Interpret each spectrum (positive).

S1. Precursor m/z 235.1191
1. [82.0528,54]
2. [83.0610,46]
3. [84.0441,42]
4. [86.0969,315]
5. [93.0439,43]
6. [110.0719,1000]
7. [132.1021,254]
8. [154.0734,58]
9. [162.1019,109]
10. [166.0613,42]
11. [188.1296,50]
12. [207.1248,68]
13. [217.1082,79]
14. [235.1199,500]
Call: The ion is C11H15N4O2+. Likely class: Carboxylic acids and derivatives. Confidence 1.00. Observed at 0.3 min.
Annotated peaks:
- 83.0610 C4H7N2+ (C7H8N2O2 lost)
- 84.0441 C4H6NO+ (C7H9N3O lost)
- 86.0969 C5H12N+ (C6H3N3O2 lost)
- 93.0439 C5H5N2+ (C6H10N2O2 lost)
- 110.0719 C5H8N3+ (C6H7NO2 lost)
- 162.1019 C9H12N3+ (C2H3NO2 lost)
- 166.0613 C7H8N3O2+ (C4H7N lost)
- 207.1248 C10H15N4O+ (CO lost)
- 217.1082 C11H13N4O+ (H2O lost)
- 235.1199 C11H15N4O2+ (precursor)

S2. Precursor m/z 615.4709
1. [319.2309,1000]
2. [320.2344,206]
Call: The ion is C36H64NaO6+. Confidence 0.96. Observed at 7.1 min.
Annotated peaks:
- 319.2309 C20H31O3+

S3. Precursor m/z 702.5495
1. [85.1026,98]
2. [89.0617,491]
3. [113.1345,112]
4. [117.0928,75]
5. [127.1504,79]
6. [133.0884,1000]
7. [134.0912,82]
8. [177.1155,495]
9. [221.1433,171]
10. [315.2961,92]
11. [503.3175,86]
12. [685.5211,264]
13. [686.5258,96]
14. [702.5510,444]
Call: The ion is C35H76NO12+. Likely class: Organooxygen compounds. Confidence 0.98. Observed at 7.2 min.
Annotated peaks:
- 85.1026 C6H13+
- 89.0617 C4H9O2+
- 113.1345 C8H17+
- 117.0928 C6H13O2+
- 127.1504 C9H19+
- 133.0884 C6H13O3+
- 685.5211 C35H73O12+ (NH3 lost)

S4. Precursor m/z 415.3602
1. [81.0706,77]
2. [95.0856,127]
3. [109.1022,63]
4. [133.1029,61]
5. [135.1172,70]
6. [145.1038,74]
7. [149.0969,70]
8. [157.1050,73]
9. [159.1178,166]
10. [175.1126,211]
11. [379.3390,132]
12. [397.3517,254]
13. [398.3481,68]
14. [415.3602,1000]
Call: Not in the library, but it fragments like 7-Oxocholesterol (CC(C)CCCC(C)C1CCC2C3C(=O)C=C4CC(O)CCC4(C)C3CCC12C) offset by +14.0157 = +CH2. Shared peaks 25, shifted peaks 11. Formula C28H46O2, [M+H]+. Probably one more CH2 (methylated form or homolog); the site is not known. The formula is firmer than the structure. Observed at 9.2 min.
Annotated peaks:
- 81.0706 C6H9+
- 95.0856 C7H11+
- 109.1022 C8H13+
- 133.1029 C10H13+
- 135.1172 C10H15+
- 145.1038 C11H13+
- 149.0969 C10H13O+
- 159.1178 C12H15+
- 175.1126 C12H15O+
- 379.3390 C28H43+ (2 H2O lost)
- 397.3517 C28H45O+ (H2O lost)
- 415.3602 C28H47O2+ (precursor)

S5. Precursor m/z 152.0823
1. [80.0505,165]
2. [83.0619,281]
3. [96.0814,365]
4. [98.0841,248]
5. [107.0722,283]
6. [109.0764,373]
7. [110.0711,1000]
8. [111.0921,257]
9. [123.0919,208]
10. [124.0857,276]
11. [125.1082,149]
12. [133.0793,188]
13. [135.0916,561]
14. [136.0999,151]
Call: The ion is C7H10N3O+. Confidence 0.96. Observed at 12.1 min.
Candidates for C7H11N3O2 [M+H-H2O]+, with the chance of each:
- 1-Methyl-L-histidine, Cn1cnc(CC(N)C(=O)O)c1 0.24
- none of these 0.76
Annotated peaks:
- 80.0505 C5H6N+ (C2H4N2O lost)
- 83.0619 C4H7N2+ (C3H3NO lost)
- 96.0814 C6H10N+ (CN2O lost)
- 109.0764 C6H9N2+ (HNCO lost)
- 110.0711 C5H8N3+ (C2H2O lost)
- 124.0857 C6H10N3+ (CO lost)

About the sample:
Organism: Homo sapiens
Acquired on: maXis
Preparation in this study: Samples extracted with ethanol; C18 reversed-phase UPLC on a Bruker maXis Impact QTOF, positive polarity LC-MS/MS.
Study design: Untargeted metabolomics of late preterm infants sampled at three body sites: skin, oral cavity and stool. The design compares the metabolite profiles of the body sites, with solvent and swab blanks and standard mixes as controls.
Method: C18 RP-UPLC maXis Impact positive mode
Material: oral cavity swab
Clinical group: healthy late preterm infant
